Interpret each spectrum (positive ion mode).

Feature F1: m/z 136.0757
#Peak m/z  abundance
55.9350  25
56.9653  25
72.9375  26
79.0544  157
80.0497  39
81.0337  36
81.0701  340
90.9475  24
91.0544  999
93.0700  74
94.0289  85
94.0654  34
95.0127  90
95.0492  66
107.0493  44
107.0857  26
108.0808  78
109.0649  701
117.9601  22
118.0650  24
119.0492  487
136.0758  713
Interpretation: Composition C8H10NO+; not identified further. Confidence 1.00. Eluted at 1.2 min.
Peak assignments: 79.0544: C6H7+ loss of C2H3NO; 81.0701: C6H9+ loss of C2HNO; 91.0544: C7H7+ loss of CH3NO; 93.0700: C7H9+ loss of HNCO; 94.0289: C5H4NO+ loss of C3H6; 95.0492: C6H7O+ loss of C2H3N; 107.0493: C7H7O+ loss of CH3N; 108.0808: C7H10N+ loss of CO; 109.0649: C7H9O+ loss of HCN; 119.0492: C8H7O+ loss of NH3; 136.0758: C8H10NO+ precursor

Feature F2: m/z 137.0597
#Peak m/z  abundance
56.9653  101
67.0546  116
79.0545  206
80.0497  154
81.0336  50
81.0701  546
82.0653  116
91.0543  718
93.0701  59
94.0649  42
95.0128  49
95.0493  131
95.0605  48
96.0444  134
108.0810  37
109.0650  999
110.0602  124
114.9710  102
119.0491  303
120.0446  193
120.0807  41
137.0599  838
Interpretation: Ion C8H9O2+, likely [M+H]+ of C8H8O2; structure open. Confidence 0.78. Eluted at 1.3 min.
Structure candidates for C8H8O2 [M+H]+, most likely first: 5% 4-ethylcyclohexa-3,5-diene-1,2-dione, CCC1=CC(=O)C(=O)C=C1; 5% 3-ethylcyclohexa-3,5-diene-1,2-dione, CCC1=CC=CC(=O)C1=O; 4% 2,6-Dimethylbenzoquinone, CC1=CC(=O)C=C(C)C1=O; 86% something else
Peak assignments: 67.0546: C5H7+ loss of C3H2O2; 79.0545: C6H7+ loss of C2H2O2; 81.0336: C5H5O+ loss of C3H4O; 81.0701: C6H9+ loss of C2O2; 91.0543: C7H7+ loss of CH2O2; 93.0701: C7H9+ loss of CO2; 95.0128: C5H3O2+ loss of C3H6; 95.0493: C6H7O+ loss of C2H2O; 109.0650: C7H9O+ loss of CO; 119.0491: C8H7O+ loss of H2O; 137.0599: C8H9O2+ precursor

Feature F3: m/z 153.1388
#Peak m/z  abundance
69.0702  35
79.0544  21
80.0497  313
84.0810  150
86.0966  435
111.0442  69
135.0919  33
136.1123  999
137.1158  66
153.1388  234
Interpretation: Composition C9H17N2+; not identified further. Confidence 1.00. Eluted at 1.3 min.
Peak assignments: 80.0497: C5H6N+ loss of C4H11N; 84.0810: C5H10N+ loss of C4H7N; 86.0966: C5H12N+ loss of C4H5N; 136.1123: C9H14N+ loss of NH3; 153.1388: C9H17N2+ precursor

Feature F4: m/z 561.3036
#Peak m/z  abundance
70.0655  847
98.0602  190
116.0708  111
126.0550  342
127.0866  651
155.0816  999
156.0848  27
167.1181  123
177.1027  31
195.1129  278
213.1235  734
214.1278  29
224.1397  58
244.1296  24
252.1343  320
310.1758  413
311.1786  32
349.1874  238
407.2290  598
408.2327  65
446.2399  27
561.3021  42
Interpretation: Ion C27H41N6O7+, likely [M+H]+ of C27H40N6O7; structure open. Class: Polypeptides. Confidence 0.99. Eluted at 1.4 min.
Structure candidates for C27H40N6O7 [M+H]+, most likely first: 30% NCC(=O)N1CCCC1C(=O)N1CCCC1C(=O)N1CCCC1C(=O)N1CCCC1C(=O)N1CCCC1C(=O)O; 3% O=C(NCC(=O)N1CCCC1C(=O)N1CCCC1C(=O)N1CCCC1C(=O)N1CCCC1C(=O)O)C1CCCN1 (in silico); 67% something else
Peak assignments: 70.0655: C4H8N+; 98.0602: C5H8NO+; 116.0708: C5H10NO2+; 126.0550: C6H8NO2+; 127.0866: C6H11N2O+; 155.0816: C7H11N2O2+; 167.1181: C9H15N2O+; 195.1129: C10H15N2O2+; 213.1235: C10H17N2O3+; 224.1397: C11H18N3O2+; 252.1343: C12H18N3O3+; 310.1758: C15H24N3O4+; 349.1874: C17H25N4O4+; 407.2290: C20H31N4O5+ loss of C7H10N2O2; 561.3021: C27H41N6O7+ precursor

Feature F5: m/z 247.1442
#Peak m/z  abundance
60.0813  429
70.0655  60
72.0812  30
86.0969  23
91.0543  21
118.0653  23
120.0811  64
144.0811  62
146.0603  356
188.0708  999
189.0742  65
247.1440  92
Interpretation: C14H18N2O2, seen as [M+H]+. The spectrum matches Hypaphorine, C[N+](C)(C)C(Cc1c[nH]c2ccccc12)C(=O)[O-] (MSI level 2). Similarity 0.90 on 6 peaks. Eluted at 1.4 min.
Peak assignments: 60.0813: C3H10N+ protonated trimethylamine; 118.0653: C8H8N+ loss of C6H11NO2; 144.0811: C10H10N+ loss of C4H9NO2; 146.0603: C9H8NO+ loss of C5H11NO; 188.0708: C11H10NO2+ loss of C3H9N; 247.1440: C14H19N2O2+ precursor

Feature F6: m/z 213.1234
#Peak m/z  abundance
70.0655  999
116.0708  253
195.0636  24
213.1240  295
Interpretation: Composition C10H17N2O3+; not identified further. Confidence 1.00. Eluted at 1.4 min.
Peak assignments: 70.0655: C4H8N+ loss of C6H9NO3; 116.0708: C5H10NO2+ loss of C5H7NO; 213.1240: C10H17N2O3+ precursor

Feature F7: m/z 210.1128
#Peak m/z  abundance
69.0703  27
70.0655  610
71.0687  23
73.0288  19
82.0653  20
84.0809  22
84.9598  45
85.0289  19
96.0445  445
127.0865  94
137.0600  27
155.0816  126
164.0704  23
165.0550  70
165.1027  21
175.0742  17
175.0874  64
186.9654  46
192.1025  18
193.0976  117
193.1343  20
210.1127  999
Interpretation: Composition C11H16NO3+; not identified further. Confidence 0.96. Eluted at 1.4 min.
Peak assignments: 69.0703: C5H9+ loss of C6H7NO3; 70.0655: C4H8N+ loss of C7H8O3; 96.0445: C5H6NO+ loss of C6H10O2; 137.0600: C8H9O2+ loss of C3H7NO; 165.0550: C9H9O3+ loss of C2H7N; 210.1127: C11H16NO3+ precursor

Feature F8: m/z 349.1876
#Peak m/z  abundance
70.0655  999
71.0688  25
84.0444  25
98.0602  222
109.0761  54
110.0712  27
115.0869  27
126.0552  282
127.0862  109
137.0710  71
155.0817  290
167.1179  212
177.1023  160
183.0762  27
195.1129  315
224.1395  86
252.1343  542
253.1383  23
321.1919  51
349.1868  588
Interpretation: Ion C17H25N4O4+, likely [M+H]+ of C17H24N4O4; structure open. Confidence 0.95. Eluted at 1.4 min.
Structure candidates, most likely first: 14% O=C1NCC(=O)N2CCCC2C(=O)N2CCCC2C(=O)N2CCCC12 as [M+H]+ (in silico); 4% O=C(O)C1CCCN1C(=O)CNC(=O)C1CCCN1C(=O)C1CCCN1 as [M+H-H2O]+ (in silico); 82% something else
Peak assignments: 70.0655: C4H8N+; 98.0602: C5H8NO+; 109.0761: C6H9N2+; 126.0552: C6H8NO2+; 127.0862: C6H11N2O+; 137.0710: C7H9N2O+; 155.0817: C7H11N2O2+ loss of C10H14N2O2; 167.1179: C9H15N2O+ loss of C8H10N2O3; 177.1023: C10H13N2O+ loss of C7H12N2O3; 195.1129: C10H15N2O2+ loss of C7H10N2O2; 224.1395: C11H18N3O2+ loss of C6H7NO2; 252.1343: C12H18N3O3+ loss of C5H7NO; 321.1919: C16H25N4O3+ loss of CO; 349.1868: C17H25N4O4+ precursor

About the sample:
Source: Homo sapiens
MS platform: Q Exactive
Study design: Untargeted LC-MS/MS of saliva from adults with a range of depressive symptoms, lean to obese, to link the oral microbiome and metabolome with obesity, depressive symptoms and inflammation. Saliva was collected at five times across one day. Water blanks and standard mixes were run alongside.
Material: saliva
Time: waking
Extract: 80% methanol
Project: SEED - Saliva Dataset
